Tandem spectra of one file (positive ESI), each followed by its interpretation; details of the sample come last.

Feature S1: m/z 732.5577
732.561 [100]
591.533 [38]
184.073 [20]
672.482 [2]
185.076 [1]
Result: Composition C40H79NO8P+; not identified further. Class: Glycerophospholipids. Confidence 0.99. RT = 422 s.
Peaks: 184.073 C5H15NO4P+; 591.533 C38H71O4+ loss of C2H8NO4P; 732.561 C40H79NO8P+ precursor

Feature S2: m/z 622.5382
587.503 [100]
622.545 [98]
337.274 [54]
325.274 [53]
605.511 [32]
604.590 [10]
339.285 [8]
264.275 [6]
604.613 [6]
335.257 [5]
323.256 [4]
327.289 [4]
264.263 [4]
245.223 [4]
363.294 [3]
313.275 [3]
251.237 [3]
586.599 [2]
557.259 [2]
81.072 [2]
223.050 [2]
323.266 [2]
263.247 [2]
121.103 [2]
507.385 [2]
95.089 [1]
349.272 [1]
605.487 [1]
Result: Lipid: DG 17:1_18:2 (C38H68O5, [M+NH4]+). Double-bond positions are not determined. RT = 442 s.
Peaks: 325.274 C20H37O3+; 337.274 C21H37O3+; 587.503 C38H67O4+ loss of H2O + NH3; 622.545 C38H72NO5+ precursor

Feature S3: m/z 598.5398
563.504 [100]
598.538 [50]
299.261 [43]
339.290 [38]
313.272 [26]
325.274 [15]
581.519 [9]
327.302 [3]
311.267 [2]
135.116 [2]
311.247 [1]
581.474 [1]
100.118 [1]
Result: Composition C36H72NO5+; not identified further. Class: Glycerolipids. Confidence 1.00. RT = 458 s.
Peaks: 299.261 C21H33N+•; 325.274 C20H37O3+; 339.290 C21H39O3+; 563.504 C36H67O4+ loss of H2O + NH3; 581.519 C36H69O5+ loss of NH3; 598.538 C36H72NO5+ precursor

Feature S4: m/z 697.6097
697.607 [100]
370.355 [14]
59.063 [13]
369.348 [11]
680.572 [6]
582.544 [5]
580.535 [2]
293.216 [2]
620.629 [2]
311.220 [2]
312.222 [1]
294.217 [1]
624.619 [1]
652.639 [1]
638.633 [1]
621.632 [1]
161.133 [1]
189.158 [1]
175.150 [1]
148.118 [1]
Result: Composition C41H81N2O6+; not identified further. This ion alone may not settle the call. Confidence 0.95. RT = 517 s.
Peaks: 161.133 C12H17+; 293.216 C21H27N+•; 311.220 C13H31N2O6+; 312.222 C20H28N2O+•; 369.348 C22H45N2O2+; 580.535 C39H68N2O+•; 582.544 C36H72NO4+ loss of C5H9NO2; 697.607 C41H81N2O6+ precursor

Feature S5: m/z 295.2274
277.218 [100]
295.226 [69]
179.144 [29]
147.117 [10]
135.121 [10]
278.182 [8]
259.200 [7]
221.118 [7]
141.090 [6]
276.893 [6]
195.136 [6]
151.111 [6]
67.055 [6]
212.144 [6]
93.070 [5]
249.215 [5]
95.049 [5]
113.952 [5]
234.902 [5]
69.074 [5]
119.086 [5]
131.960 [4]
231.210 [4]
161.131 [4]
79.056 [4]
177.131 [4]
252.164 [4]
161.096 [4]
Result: C18H31O3+; most likely C18H30O3 as [M+H]+. No structure assigned. Confidence 0.90. RT = 562 s.
Peaks: 67.055 C5H7+; 93.070 C7H9+; 95.049 C6H7O+; 119.086 C9H11+ loss of C9H20O3; 147.117 C11H15+ loss of C7H16O3; 179.144 C12H19O+ loss of C6H12O2; 277.218 C18H29O2+ loss of H2O; 295.226 C18H31O3+ precursor

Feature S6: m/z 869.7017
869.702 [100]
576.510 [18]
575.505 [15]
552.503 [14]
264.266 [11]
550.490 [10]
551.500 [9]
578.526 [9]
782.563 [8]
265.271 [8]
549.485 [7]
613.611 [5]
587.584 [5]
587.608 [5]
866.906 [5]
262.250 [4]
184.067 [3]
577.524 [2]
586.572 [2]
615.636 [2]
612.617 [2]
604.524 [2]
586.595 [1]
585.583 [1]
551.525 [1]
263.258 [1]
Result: Best ion formula, uncertain: C53H98KO6+. RT = 619 s.
Peaks: 550.490 C37H67K+•; 551.500 C37H68K+; 575.505 C37H67O4+; 576.510 C37H68O4+•; 585.583 C37H77O4+; 586.572 C40H74O2+•; 613.611 C39H81O4+; 869.702 C53H98KO6+ precursor

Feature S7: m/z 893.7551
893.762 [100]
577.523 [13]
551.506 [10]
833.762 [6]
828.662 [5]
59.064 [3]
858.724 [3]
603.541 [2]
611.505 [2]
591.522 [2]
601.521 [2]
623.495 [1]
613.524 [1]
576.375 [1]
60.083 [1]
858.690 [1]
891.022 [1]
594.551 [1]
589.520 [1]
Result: Best ion formula, uncertain: C56H102NaO6+. RT = 629 s.
Peaks: 551.506 C35H67O4+; 577.523 C37H69O4+; 893.762 C56H102NaO6+ precursor

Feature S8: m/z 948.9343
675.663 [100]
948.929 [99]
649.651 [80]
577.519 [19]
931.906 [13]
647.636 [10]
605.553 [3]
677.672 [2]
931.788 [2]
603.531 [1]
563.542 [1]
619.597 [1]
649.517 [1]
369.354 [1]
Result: Best ion formula, uncertain: C61H122NO5+. RT = 718 s.
Peaks: 647.636 C43H83O3+; 649.651 C43H85O3+; 675.663 C45H87O3+; 931.906 C61H119O5+ loss of NH3; 948.929 C61H122NO5+ precursor

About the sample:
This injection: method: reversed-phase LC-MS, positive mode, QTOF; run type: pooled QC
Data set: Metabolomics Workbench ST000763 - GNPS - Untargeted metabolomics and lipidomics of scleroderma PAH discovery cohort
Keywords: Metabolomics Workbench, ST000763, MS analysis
